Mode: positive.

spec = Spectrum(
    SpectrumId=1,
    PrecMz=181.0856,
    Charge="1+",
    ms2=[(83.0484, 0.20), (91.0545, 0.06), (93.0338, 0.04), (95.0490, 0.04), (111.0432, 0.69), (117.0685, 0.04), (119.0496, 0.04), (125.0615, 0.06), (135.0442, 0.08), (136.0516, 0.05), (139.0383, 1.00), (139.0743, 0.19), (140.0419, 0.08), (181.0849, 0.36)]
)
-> Likely formula C10H12O3 ([M+H]+, ion C10H13O3+). Estimated probability 0.96. tR 231 s.
Assigned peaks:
- 83.0484: C5H7O+ (loss of C5H6O2)
- 91.0545: C7H7+ (loss of C3H6O3)
- 95.0490: C6H7O+ (loss of C4H6O2)
- 111.0432: C6H7O2+ (loss of C4H6O)
- 117.0685: C9H9+ (loss of CH2O2 + H2O)
- 119.0496: C8H7O+ (loss of C2H6O2)
- 135.0442: C8H7O2+ (loss of C2H6O)
- 139.0383: C7H7O3+ (loss of C3H6)
- 139.0743: C8H11O2+ (loss of C2H2O)
- 181.0849: precursor

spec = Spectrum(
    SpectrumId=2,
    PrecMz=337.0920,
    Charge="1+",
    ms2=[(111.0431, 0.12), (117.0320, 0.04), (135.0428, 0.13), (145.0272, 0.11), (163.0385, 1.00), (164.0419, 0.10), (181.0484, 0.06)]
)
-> Likely formula C16H16O8 ([M+H]+, ion C16H17O8+). Class: Cinnamic acids and derivatives. Estimated probability 0.81. tR 164 s.
Assigned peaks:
- 111.0431: C6H7O2+
- 117.0320: C8H5O+
- 135.0428: C8H7O2+
- 145.0272: C9H5O2+ (loss of C7H12O6)
- 163.0385: C9H7O3+ (loss of C7H10O5)
- 181.0484: C9H9O4+ (loss of C7H8O4)
Chance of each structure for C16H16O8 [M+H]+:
- Dactylifric acid, O=C(C=Cc1ccc(O)c(O)c1)OC1C=C(C(=O)O)CC(O)C1O, p=14%
- 3-Caffeoylquinic acid lactone, O=C(C=Cc1ccc(O)c(O)c1)OC1CC2(O)CC(OC2=O)C1O, p=9%
- 4-o-caffeoylshikimic acid, O=C(C=Cc1ccc(O)c(O)c1)OC1C(O)C=C(C(=O)O)CC1O, p=7%
- O=C(C=Cc1ccc(O)c(O)c1)OC12CC(O)C(O)C(C1)OC2=O, p=5%
- other, p=65%

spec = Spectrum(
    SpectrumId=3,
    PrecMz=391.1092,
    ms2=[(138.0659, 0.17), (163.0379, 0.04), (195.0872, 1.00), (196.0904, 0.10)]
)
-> No confident match or formula. tR 128 s.

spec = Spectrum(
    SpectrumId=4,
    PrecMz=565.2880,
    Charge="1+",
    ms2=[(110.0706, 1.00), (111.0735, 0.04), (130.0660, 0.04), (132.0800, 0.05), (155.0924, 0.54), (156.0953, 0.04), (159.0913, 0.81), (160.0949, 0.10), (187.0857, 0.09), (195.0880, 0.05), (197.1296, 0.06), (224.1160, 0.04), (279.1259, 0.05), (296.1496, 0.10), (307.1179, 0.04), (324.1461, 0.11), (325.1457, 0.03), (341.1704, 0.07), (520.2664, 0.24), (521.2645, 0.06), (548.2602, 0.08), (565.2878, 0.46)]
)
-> Likely formula C28H36N8O5 ([M+H]+, ion C28H37N8O5+). Class: Polypeptides. Estimated probability 1.00. tR 228 s.
Assigned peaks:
- 110.0706: C5H8N3+
- 132.0800: C9H10N+
- 155.0924: C6H11N4O+
- 159.0913: C10H11N2+
- 187.0857: C11H11N2O+
- 224.1160: C14H14N3+
- 341.1704: C17H21N6O2+
- 520.2664: C27H34N7O4+ (loss of CH3NO)
- 548.2602: C28H34N7O5+ (loss of NH3)
- 565.2878: precursor
Chance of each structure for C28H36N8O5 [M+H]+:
- CC(C)CC(NC(=O)C1CCC(=O)N1)C(=O)NC(Cc1c[nH]c2ccccc12)C(=O)NC(Cc1cnc[nH]1)C(N)=O (in silico), p=12%
- CCC(C)C(NC(=O)C1CCC(=O)N1)C(=O)NC(Cc1c[nH]c2ccccc12)C(=O)NC(Cc1cnc[nH]1)C(N)=O (in silico), p=6%
- other, p=82%

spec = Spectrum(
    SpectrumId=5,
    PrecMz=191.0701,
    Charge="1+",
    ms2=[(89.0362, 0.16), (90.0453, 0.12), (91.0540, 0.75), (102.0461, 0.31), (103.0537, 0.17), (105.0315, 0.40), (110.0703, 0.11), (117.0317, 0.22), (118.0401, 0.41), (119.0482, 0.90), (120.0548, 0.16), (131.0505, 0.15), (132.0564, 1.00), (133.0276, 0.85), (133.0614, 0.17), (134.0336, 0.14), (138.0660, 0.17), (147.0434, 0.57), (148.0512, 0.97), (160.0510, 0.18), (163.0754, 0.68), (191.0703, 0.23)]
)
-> Composition C11H11O3+; not identified further. Estimated probability 1.00. tR 255 s.
Assigned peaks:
- 90.0453: C7H6+•
- 91.0540: C7H7+ (loss of C4H4O3)
- 102.0461: C8H6+•
- 103.0537: C8H7+ (loss of C3H4O3)
- 118.0401: C8H6O+•
- 119.0482: C8H7O+ (loss of C3H4O2)
- 132.0564: C9H8O+•
- 133.0276: C8H5O2+ (loss of C3H6O)
- 138.0660: C8H10O2+•
- 147.0434: C9H7O2+ (loss of C2H4O)
- 148.0512: C9H8O2+•
- 160.0510: C10H8O2+•
- 163.0754: C10H11O2+ (loss of CO)
- 191.0703: precursor

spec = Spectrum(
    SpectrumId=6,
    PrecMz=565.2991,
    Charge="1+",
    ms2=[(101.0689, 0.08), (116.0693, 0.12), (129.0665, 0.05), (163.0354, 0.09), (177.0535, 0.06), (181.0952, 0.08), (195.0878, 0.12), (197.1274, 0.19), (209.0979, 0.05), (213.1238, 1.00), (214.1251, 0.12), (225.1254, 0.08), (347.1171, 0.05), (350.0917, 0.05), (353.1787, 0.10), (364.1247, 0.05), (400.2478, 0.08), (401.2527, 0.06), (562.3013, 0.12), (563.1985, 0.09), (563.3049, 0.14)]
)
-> Likely formula C26H40N6O8 ([M+H]+, ion C26H41N6O8+). Class: Polypeptides. Estimated probability 0.95. tR 218 s.
Assigned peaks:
- 116.0693: C5H10NO2+
- 177.0535: C10H9O3+
- 197.1274: C10H17N2O2+
- 213.1238: C10H17N2O3+
- 225.1254: C16H17O+
- 347.1171: C12H19N4O8+
- 364.1247: C15H18N5O6+
Chance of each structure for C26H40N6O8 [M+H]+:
- CCC(C)C(NC(=O)C1CCC(=O)N1)C(=O)NC(CCC(N)=O)C(=O)N1CCCC1C(=O)N1CCCC1C(=O)O (in silico), p=6%
- CC(C)CC(NC(=O)C1CCC(=O)N1)C(=O)NC(CCC(N)=O)C(=O)N1CCCC1C(=O)N1CCCC1C(=O)O (in silico), p=4%
- other, p=90%

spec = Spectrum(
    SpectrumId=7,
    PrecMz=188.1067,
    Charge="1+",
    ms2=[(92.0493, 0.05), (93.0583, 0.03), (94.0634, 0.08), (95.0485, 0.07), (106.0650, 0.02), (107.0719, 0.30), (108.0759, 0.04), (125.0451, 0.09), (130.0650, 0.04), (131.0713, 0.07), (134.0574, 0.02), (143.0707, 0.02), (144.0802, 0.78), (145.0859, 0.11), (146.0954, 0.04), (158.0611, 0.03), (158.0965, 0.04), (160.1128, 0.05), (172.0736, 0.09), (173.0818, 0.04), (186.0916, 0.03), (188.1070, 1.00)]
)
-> Composition C12H14NO+; not identified further. Class: Pyridines and derivatives. Estimated probability 0.95. tR 99 s.
Assigned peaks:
- 92.0493: C6H6N+ (loss of C6H8O)
- 95.0485: C6H7O+ (loss of C6H7N)
- 107.0719: C7H9N+•
- 130.0650: C9H8N+ (loss of C3H6O)
- 144.0802: C10H10N+ (loss of C2H4O)
- 146.0954: C10H12N+ (loss of C2H2O)
- 158.0965: C11H12N+ (loss of CH2O)
- 188.1070: precursor

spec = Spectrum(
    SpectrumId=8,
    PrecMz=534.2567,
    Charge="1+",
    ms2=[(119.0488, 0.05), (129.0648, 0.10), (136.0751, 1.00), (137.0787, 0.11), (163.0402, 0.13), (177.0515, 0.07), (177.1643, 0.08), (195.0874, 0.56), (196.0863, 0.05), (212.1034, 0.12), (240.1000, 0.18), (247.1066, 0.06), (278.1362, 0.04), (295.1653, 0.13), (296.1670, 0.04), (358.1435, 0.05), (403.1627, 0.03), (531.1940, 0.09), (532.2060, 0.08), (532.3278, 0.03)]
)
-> Likely formula C25H35N5O8 ([M+H]+, ion C25H36N5O8+). Estimated probability 0.93. tR 220 s.
Assigned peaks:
- 119.0488: C8H7O+
- 129.0648: C5H9N2O2+
- 136.0751: C8H10NO+
- 195.0874: C8H11N4O2+
- 196.0863: C12H10N3+
- 240.1000: C15H14NO2+
- 247.1066: C13H15N2O3+
- 295.1653: C15H23N2O4+
- 358.1435: C23H20NO3+ (loss of C2H16N4O5)
Chance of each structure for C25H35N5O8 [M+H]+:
- CC(C)CC(NC(=O)C(Cc1ccc(O)cc1)NC(=O)C(CCC(N)=O)NC(=O)C1CCC(=O)N1)C(=O)O (in silico), p=11%
- CCC(C)C(NC(=O)C(Cc1ccc(O)cc1)NC(=O)C(CCC(N)=O)NC(=O)C1CCC(=O)N1)C(=O)O (in silico), p=6%
- other, p=83%

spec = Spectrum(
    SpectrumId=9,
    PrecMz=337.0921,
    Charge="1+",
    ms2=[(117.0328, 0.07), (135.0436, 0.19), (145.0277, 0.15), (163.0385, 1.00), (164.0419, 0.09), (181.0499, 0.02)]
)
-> Likely formula C16H16O8 ([M+H]+, ion C16H17O8+). Class: Cinnamic acids and derivatives. Estimated probability 0.81. tR 201 s.
Assigned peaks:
- 117.0328: C8H5O+
- 135.0436: C8H7O2+
- 145.0277: C9H5O2+ (loss of C7H12O6)
- 163.0385: C9H7O3+ (loss of C7H10O5)
Chance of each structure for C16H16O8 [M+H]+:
- Dactylifric acid, O=C(C=Cc1ccc(O)c(O)c1)OC1C=C(C(=O)O)CC(O)C1O, p=14%
- 3-Caffeoylquinic acid lactone, O=C(C=Cc1ccc(O)c(O)c1)OC1CC2(O)CC(OC2=O)C1O, p=9%
- 4-o-caffeoylshikimic acid, O=C(C=Cc1ccc(O)c(O)c1)OC1C(O)C=C(C(=O)O)CC1O, p=7%
- O=C(C=Cc1ccc(O)c(O)c1)OC12CC(O)C(O)C(C1)OC2=O, p=5%
- other, p=65%

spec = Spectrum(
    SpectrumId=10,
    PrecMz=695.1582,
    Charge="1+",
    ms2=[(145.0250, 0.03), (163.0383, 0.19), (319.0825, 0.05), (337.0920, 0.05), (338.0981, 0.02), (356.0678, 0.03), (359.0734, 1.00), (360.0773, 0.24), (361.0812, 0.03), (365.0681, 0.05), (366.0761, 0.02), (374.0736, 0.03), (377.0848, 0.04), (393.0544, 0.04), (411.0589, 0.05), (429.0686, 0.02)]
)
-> Composition C32H32NaO16+; not identified further. Estimated probability 0.95. tR 203 s.
Assigned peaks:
- 163.0383: C9H7O3+
- 337.0920: C16H17O8+

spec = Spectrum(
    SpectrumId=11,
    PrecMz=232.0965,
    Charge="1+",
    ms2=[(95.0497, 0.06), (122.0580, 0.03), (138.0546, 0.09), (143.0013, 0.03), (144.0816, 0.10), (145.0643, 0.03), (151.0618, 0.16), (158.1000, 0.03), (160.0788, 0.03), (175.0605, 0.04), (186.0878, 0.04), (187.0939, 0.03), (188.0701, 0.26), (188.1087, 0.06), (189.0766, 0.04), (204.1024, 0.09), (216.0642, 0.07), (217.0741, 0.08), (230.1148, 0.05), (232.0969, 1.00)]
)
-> Composition C13H14NO3+; not identified further. Estimated probability 0.99. tR 89 s.
Assigned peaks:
- 95.0497: C6H7O+ (loss of C7H7NO2)
- 138.0546: C7H8NO2+ (loss of C6H6O)
- 145.0643: C10H9O+ (loss of C3H5NO2)
- 151.0618: C8H9NO2+•
- 188.0701: C11H10NO2+ (loss of C2H4O)
- 189.0766: C11H11NO2+•
- 204.1024: C12H14NO2+ (loss of CO)
- 216.0642: C12H10NO3+ (loss of CH4)
- 232.0969: precursor

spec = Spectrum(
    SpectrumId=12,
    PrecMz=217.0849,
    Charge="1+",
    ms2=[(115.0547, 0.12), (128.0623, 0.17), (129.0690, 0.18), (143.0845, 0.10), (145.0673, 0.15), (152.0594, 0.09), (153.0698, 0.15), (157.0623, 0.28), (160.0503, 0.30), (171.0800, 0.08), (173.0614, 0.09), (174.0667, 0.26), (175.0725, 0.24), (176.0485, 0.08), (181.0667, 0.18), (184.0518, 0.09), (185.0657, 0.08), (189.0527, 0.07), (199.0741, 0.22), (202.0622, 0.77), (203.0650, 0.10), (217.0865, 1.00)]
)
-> Composition C13H13O3+; not identified further. Estimated probability 0.97. tR 220 s.
Assigned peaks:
- 115.0547: C9H7+ (loss of C4H6O3)
- 128.0623: C10H8+•
- 129.0690: C10H9+ (loss of C3H4O3)
- 143.0845: C11H11+ (loss of C2H2O3)
- 153.0698: C12H9+ (loss of CH2O2 + H2O)
- 160.0503: C10H8O2+•
- 171.0800: C12H11O+ (loss of CH2O2)
- 174.0667: C11H10O2+•
- 184.0518: C12H8O2+•
- 189.0527: C11H9O3+ (loss of C2H4)
- 199.0741: C13H11O2+ (loss of H2O)
- 202.0622: C12H10O3+•
- 217.0865: precursor

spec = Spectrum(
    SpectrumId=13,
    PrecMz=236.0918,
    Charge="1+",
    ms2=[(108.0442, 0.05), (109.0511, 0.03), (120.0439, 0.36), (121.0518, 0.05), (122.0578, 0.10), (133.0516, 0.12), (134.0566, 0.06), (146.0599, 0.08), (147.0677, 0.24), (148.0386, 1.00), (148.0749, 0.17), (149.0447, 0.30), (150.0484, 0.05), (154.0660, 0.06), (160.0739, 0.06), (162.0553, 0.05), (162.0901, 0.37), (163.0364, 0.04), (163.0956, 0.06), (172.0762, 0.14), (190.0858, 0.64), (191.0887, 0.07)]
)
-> Likely formula C12H13NO4 ([M+H]+, ion C12H14NO4+). Estimated probability 0.98. tR 199 s.
Assigned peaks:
- 108.0442: C6H6NO+ (loss of C6H8O3)
- 120.0439: C7H6NO+ (loss of C5H8O3)
- 133.0516: C8H7NO+•
- 146.0599: C9H8NO+ (loss of C3H6O3)
- 147.0677: C9H9NO+•
- 148.0386: C8H6NO2+ (loss of C4H8O2)
- 148.0749: C9H10NO+ (loss of C3H4O3)
- 160.0739: C10H10NO+ (loss of C2H4O3)
- 162.0553: C9H8NO2+ (loss of C3H6O2)
- 162.0901: C10H12NO+ (loss of C2H2O3)
- 172.0762: C11H10NO+ (loss of CH2O2 + H2O)
- 190.0858: C11H12NO2+ (loss of CH2O2)

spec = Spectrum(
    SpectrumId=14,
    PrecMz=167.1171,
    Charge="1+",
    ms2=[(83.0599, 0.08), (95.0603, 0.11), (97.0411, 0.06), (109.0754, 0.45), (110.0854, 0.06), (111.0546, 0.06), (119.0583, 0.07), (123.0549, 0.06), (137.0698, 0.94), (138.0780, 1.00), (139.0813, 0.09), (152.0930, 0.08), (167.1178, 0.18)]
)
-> Likely formula C9H14N2O ([M+H]+, ion C9H15N2O+). Class: Diazines. Estimated probability 1.00. tR 223 s.
Assigned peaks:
- 83.0599: C4H7N2+ (loss of C5H8O)
- 95.0603: C5H7N2+ (loss of C4H8O)
- 109.0754: C6H9N2+ (loss of C3H6O)
- 111.0546: C5H7N2O+ (loss of C4H8)
- 123.0549: C6H7N2O+ (loss of C3H8)
- 137.0698: C7H9N2O+ (loss of C2H6)
- 138.0780: C7H10N2O+•
- 167.1178: precursor
Chance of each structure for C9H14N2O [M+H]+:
- CCC(C)c1nccnc1OC, p=49%
- other, p=51%

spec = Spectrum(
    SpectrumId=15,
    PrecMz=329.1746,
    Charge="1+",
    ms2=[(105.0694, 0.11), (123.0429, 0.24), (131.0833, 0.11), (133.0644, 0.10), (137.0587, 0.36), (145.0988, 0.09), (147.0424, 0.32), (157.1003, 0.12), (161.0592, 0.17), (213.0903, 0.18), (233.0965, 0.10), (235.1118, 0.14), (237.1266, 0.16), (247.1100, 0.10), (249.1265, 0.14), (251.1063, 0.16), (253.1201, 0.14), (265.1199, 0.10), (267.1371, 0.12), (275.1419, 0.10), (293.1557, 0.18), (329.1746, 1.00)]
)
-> Composition C20H25O4+; not identified further. Estimated probability 0.99. tR 262 s.
Assigned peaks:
- 105.0694: C8H9+
- 123.0429: C7H7O2+
- 133.0644: C9H9O+ (loss of C11H16O3)
- 137.0587: C8H9O2+ (loss of C12H16O2)
- 147.0424: C9H7O2+ (loss of C11H18O2)
- 157.1003: C12H13+ (loss of C8H12O4)
- 161.0592: C10H9O2+ (loss of C10H16O2)
- 213.0903: C14H13O2+ (loss of C6H12O2)
- 233.0965: C17H13O+ (loss of C3H12O3)
- 235.1118: C17H15O+ (loss of C3H10O3)
- 237.1266: C17H17O+ (loss of C3H8O3)
- 247.1100: C18H15O+ (loss of C2H10O3)
- 249.1265: C18H17O+ (loss of C2H8O3)
- 251.1063: C17H15O2+ (loss of C3H10O2)
- 253.1201: C17H17O2+ (loss of C3H8O2)
- 265.1199: C18H17O2+ (loss of C2H8O2)
- 267.1371: C18H19O2+ (loss of C2H6O2)
- 275.1419: C20H19O+ (loss of 3 H2O)
- 329.1746: precursor

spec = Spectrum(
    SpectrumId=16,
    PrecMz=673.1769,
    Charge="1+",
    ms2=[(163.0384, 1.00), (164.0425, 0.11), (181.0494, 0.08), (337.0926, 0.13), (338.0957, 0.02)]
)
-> Composition C32H33O16+; not identified further. Estimated probability 0.99. tR 202 s.
Assigned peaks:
- 163.0384: C9H7O3+
- 181.0494: C9H9O4+
- 337.0926: C16H17O8+

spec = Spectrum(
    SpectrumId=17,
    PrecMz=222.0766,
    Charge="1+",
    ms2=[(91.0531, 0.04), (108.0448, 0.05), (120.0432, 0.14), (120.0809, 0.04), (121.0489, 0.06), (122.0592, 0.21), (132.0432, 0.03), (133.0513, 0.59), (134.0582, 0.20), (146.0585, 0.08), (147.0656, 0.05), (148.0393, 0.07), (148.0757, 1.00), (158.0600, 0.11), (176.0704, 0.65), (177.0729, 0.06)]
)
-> Likely formula C11H11NO4 ([M+H]+, ion C11H12NO4+). Estimated probability 0.98. tR 120 s.
Assigned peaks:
- 91.0531: C7H7+ (loss of C4H5NO4)
- 108.0448: C6H6NO+ (loss of C5H6O3)
- 120.0432: C7H6NO+ (loss of C4H6O3)
- 120.0809: C8H10N+ (loss of C3H2O4)
- 122.0592: C7H8NO+ (loss of C4H4O3)
- 133.0513: C8H7NO+•
- 146.0585: C9H8NO+ (loss of C2H4O3)
- 148.0393: C8H6NO2+ (loss of C3H6O2)
- 148.0757: C9H10NO+ (loss of C2H2O3)
- 158.0600: C10H8NO+ (loss of CH2O2 + H2O)
- 176.0704: C10H10NO2+ (loss of CH2O2)
Chance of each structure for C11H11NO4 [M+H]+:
- 1-(4-hydroxyphenyl)-5-oxopyrrolidine-2-carboxylic acid, O=C(O)C1CCC(=O)N1c1ccc(O)cc1, p=31%
- O=C(O)C1CCc2ccc(O)cc2NC1=O, p=7%
- O=C1CCC(C(=O)O)c2cc(O)ccc2N1, p=4%
- O=C1CCC(C(=O)O)Nc2ccc(O)cc21 (in silico), p=3%
- other, p=55%

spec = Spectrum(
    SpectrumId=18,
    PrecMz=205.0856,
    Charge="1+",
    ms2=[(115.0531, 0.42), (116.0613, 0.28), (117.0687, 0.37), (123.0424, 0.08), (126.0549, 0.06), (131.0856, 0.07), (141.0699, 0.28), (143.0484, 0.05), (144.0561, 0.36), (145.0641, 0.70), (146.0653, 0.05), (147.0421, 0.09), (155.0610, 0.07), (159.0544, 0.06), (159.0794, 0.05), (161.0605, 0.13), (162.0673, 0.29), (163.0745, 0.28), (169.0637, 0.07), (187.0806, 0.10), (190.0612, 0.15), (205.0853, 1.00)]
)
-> Composition C12H13O3+; not identified further. Estimated probability 1.00. tR 233 s.
Assigned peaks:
- 115.0531: C9H7+ (loss of C3H6O3)
- 116.0613: C9H8+•
- 117.0687: C9H9+ (loss of C3H4O3)
- 123.0424: C7H7O2+ (loss of C5H6O)
- 131.0856: C10H11+ (loss of C2H2O3)
- 141.0699: C11H9+ (loss of CH2O2 + H2O)
- 143.0484: C10H7O+ (loss of C2H6O2)
- 144.0561: C10H8O+•
- 145.0641: C10H9O+ (loss of C2H4O2)
- 159.0794: C11H11O+ (loss of CH2O2)
- 162.0673: C10H10O2+•
- 163.0745: C10H11O2+ (loss of C2H2O)
- 169.0637: C12H9O+ (loss of 2 H2O)
- 190.0612: C11H10O3+•

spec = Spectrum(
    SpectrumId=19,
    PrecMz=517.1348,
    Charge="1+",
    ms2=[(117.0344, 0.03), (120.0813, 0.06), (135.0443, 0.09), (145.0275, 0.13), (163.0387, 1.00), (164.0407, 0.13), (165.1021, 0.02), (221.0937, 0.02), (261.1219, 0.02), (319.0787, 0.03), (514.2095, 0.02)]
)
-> [M+H]+ of C25H24O12: Isochlorogenic acid A, O=C(C=Cc1ccc(O)c(O)c1)OC1CC(O)(C(=O)O)CC(OC(=O)C=Cc2ccc(O)c(O)c2)C1O, or an isomer much like it. Class: Organooxygen compounds. Estimated probability 0.92. tR 246 s.
Assigned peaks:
- 135.0443: C8H7O2+
- 145.0275: C9H5O2+
- 163.0387: C9H7O3+
Chance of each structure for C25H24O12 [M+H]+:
- Isochlorogenic acid A, O=C(C=Cc1ccc(O)c(O)c1)OC1CC(O)(C(=O)O)CC(OC(=O)C=Cc2ccc(O)c(O)c2)C1O, p=41%
- 3,4-di-O-caffeoylquinic acid, O=C(C=Cc1ccc(O)c(O)c1)OC1CC(O)(C(=O)O)CC(O)C1OC(=O)C=Cc1ccc(O)c(O)c1, p=17%
- Cynarin, O=C(C=Cc1ccc(O)c(O)c1)OC1CC(OC(=O)C=Cc2ccc(O)c(O)c2)(C(=O)O)CC(O)C1O, p=13%
- 1,4-Dicaffeoylquinic acid, O=C(C=Cc1ccc(O)c(O)c1)OC1C(O)CC(OC(=O)C=Cc2ccc(O)c(O)c2)(C(=O)O)CC1O, p=6%
- other, p=23%

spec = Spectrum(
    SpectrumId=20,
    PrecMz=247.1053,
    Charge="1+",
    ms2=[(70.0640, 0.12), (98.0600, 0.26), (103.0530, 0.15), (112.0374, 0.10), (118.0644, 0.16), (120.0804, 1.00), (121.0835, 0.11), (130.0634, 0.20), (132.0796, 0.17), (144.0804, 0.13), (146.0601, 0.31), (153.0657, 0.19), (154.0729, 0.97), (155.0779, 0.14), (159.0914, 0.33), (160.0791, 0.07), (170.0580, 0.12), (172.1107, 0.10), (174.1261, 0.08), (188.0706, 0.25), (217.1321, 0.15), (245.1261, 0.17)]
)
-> N-Acetyltryptophan, CC(=O)NC(Cc1c[nH]c2ccccc12)C(=O)O; C13H14N2O3, [M+H]+. No standard was run. Class: Carboxylic acids and derivatives. Estimated probability 0.94. tR 219 s.
Assigned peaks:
- 70.0640: C4H8N+ (loss of C9H7NO3)
- 98.0600: C5H8NO+ (loss of C8H7NO2)
- 103.0530: C8H7+ (loss of C5H8N2O3)
- 118.0644: C8H8N+ (loss of C5H7NO3)
- 120.0804: C8H10N+ (loss of C5H5NO3)
- 130.0634: C9H8N+ indolylmethyl (quinolinium)
- 132.0796: C9H10N+ (loss of C4H5NO3)
- 144.0804: C10H10N+ (loss of C3H5NO3)
- 146.0601: C9H8NO+ (loss of C4H7NO2)
- 153.0657: C7H9N2O2+ (loss of C6H6O)
- 154.0729: C7H10N2O2+•
- 159.0914: C10H11N2+ tryptophan immonium
- 172.1107: C12H14N+ (loss of CHNO3)
- 188.0706: C11H10NO2+ (loss of C2H5NO)
Chance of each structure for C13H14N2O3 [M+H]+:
- N-Acetyltryptophan, CC(=O)NC(Cc1c[nH]c2ccccc12)C(=O)O, p=94%
- other, p=6%

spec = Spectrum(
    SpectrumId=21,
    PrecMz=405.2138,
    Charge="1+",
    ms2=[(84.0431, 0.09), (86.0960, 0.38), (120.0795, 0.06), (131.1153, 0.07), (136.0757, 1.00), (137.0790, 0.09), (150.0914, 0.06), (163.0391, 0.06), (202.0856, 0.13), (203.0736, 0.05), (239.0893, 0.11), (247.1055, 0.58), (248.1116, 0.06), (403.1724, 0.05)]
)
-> Likely formula C20H28N4O5 ([M+H]+, ion C20H29N4O5+). Estimated probability 0.96. tR 206 s.
Assigned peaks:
- 84.0431: C4H6NO+
- 86.0960: C5H12N+
- 120.0795: C8H10N+
- 136.0757: C8H10NO+
- 150.0914: C9H12NO+
- 163.0391: C9H7O3+
- 202.0856: C12H12NO2+
- 239.0893: C12H15O5+ (loss of C8H14N4)
- 247.1055: C13H15N2O3+ (loss of C7H14N2O2)

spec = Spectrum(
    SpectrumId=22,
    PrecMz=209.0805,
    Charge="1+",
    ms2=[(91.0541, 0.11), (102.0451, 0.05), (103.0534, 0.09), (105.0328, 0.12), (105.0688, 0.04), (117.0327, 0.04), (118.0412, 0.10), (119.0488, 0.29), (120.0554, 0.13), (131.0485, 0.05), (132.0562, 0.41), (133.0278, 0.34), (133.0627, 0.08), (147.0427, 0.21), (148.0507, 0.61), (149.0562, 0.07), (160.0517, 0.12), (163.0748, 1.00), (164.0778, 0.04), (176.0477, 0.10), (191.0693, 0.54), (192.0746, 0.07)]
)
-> Neutral formula C11H12O4 ([M+H]+); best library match 3,4-Dimethoxycinnamic acid, SMILES COc1ccc(C=CC(=O)O)cc1OC. tR 256 s.
Assigned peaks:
- 91.0541: C7H7+ benzyl/tropylium
- 103.0534: C8H7+ (loss of C3H6O4)
- 105.0328: C7H5O+ (loss of C4H8O3)
- 117.0327: C8H5O+ (loss of C3H8O3)
- 119.0488: C8H7O+ (loss of C3H6O3)
- 120.0554: C8H8O+•
- 131.0485: C9H7O+ (loss of C2H6O3)
- 132.0562: C9H8O+•
- 133.0278: C8H5O2+ (loss of C3H8O2)
- 147.0427: C9H7O2+ coumaroyl acylium
- 148.0507: C9H8O2+•
- 160.0517: C10H8O2+•
- 163.0748: C10H11O2+ (loss of CH2O2)
- 191.0693: C11H11O3+ (loss of H2O)

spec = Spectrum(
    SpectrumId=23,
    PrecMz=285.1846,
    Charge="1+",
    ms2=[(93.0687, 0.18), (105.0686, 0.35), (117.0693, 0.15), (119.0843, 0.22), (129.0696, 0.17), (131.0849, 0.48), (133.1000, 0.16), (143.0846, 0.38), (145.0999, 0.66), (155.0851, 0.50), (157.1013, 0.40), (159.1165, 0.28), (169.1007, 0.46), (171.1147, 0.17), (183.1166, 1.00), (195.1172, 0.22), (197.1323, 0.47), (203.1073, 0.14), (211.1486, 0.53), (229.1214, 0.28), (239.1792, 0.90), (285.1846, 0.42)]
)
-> Composition C19H25O2+; not identified further. Estimated probability 0.99. tR 224 s.
Assigned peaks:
- 93.0687: C7H9+ (loss of C12H16O2)
- 105.0686: C8H9+ (loss of C11H16O2)
- 117.0693: C9H9+ (loss of C10H16O2)
- 119.0843: C9H11+ (loss of C10H14O2)
- 129.0696: C10H9+ (loss of C9H16O2)
- 131.0849: C10H11+ (loss of C9H14O2)
- 133.1000: C10H13+ (loss of C9H12O2)
- 143.0846: C11H11+ (loss of C8H14O2)
- 145.0999: C11H13+ (loss of C8H12O2)
- 155.0851: C12H11+ (loss of C7H14O2)
- 157.1013: C12H13+ (loss of C7H12O2)
- 159.1165: C12H15+ (loss of C7H10O2)
- 169.1007: C13H13+ (loss of C6H12O2)
- 183.1166: C14H15+ (loss of C5H10O2)
- 195.1172: C15H15+ (loss of C4H10O2)
- 197.1323: C15H17+ (loss of C4H8O2)
- 211.1486: C16H19+ (loss of C3H6O2)
- 229.1214: C15H17O2+ (loss of C4H8)
- 239.1792: C18H23+ (loss of CH2O2)
- 285.1846: precursor

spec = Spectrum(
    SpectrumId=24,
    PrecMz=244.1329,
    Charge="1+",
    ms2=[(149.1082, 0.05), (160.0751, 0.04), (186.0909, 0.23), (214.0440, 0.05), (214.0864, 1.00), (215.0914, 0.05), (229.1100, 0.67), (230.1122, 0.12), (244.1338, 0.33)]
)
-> Likely formula C15H17NO2 ([M+H]+, ion C15H18NO2+). Estimated probability 0.90. tR 98 s.
Assigned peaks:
- 186.0909: C12H12NO+ (loss of C3H6O)
- 214.0864: C13H12NO2+ (loss of C2H6)
- 229.1100: C14H15NO2+•
- 244.1338: precursor
Chance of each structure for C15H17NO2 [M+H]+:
- 5,8-dimethoxy-1,2,3,4-tetrahydroacridine, COc1ccc(OC)c2nc3c(cc12)CCCC3, p=13%
- other, p=87%

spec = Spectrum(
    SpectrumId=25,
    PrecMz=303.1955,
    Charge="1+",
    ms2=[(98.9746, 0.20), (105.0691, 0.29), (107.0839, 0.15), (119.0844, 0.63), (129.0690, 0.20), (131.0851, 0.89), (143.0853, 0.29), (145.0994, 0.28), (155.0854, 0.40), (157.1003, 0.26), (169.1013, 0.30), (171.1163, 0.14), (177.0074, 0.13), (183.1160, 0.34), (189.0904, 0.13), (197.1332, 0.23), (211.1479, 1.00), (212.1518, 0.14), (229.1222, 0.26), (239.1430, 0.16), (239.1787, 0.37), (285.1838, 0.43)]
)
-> Composition C19H27O3+; not identified further. Estimated probability 0.95. tR 225 s.
Assigned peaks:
- 105.0691: C8H9+ (loss of C11H18O3)
- 107.0839: C8H11+ (loss of C11H16O3)
- 119.0844: C9H11+ (loss of C10H16O3)
- 129.0690: C10H9+ (loss of C9H18O3)
- 131.0851: C10H11+ (loss of C9H16O3)
- 143.0853: C11H11+ (loss of C8H16O3)
- 145.0994: C11H13+ (loss of C8H14O3)
- 155.0854: C12H11+ (loss of C7H16O3)
- 157.1003: C12H13+ (loss of C7H14O3)
- 169.1013: C13H13+ (loss of C6H14O3)
- 171.1163: C13H15+ (loss of C6H12O3)
- 183.1160: C14H15+ (loss of C5H12O3)
- 189.0904: C12H13O2+ (loss of C7H14O)
- 211.1479: C16H19+ (loss of C3H8O3)
- 229.1222: C15H17O2+ (loss of C4H10O)
- 239.1430: C17H19O+ (loss of C2H8O2)
- 239.1787: C18H23+ (loss of CH2O2 + H2O)
- 285.1838: C19H25O2+ (loss of H2O)

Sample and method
Source given for the study: food metagenome
MS platform: maXis
Run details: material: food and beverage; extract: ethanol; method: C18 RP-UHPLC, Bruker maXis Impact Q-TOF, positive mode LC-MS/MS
Study: Global Foodomics dataset 3500
